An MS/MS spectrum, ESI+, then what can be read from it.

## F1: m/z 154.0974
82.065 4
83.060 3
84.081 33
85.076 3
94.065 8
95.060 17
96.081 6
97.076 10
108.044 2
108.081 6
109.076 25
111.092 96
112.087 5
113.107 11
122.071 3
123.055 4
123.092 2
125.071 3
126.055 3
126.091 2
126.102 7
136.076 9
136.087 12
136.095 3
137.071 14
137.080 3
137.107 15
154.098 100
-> C7H12N3O+; most likely C7H11N3O as [M+H]+. No structure assigned. (p = 0.74). Observed at 23 s.
Peak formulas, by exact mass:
82.065 C5H8N+ loss of C2H4N2O
84.081 C5H10N+ loss of C2H2N2O
94.065 C6H8N+ loss of CH4N2O
95.060 C5H7N2+ loss of C2H5NO
96.081 C6H10N+ loss of CH2N2O
97.076 C5H9N2+ loss of C2H3NO
109.076 C6H9N2+ loss of CH3NO
111.092 C6H11N2+ loss of HNCO
112.087 C5H10N3+ loss of C2H2O
126.102 C6H12N3+ loss of CO
136.087 C7H10N3+ loss of H2O
137.071 C7H9N2O+ loss of NH3
154.098 C7H12N3O+ precursor

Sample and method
Organism: Homo sapiens
Instrument: Q Exactive
Sample: material: tooth powder; method: C18 reverse phase, ESI positive, Q Exactive; clinical group: no disease reported; extract: methanol-water (1:1)
Data set: phase2 1000 teeth
MassIVE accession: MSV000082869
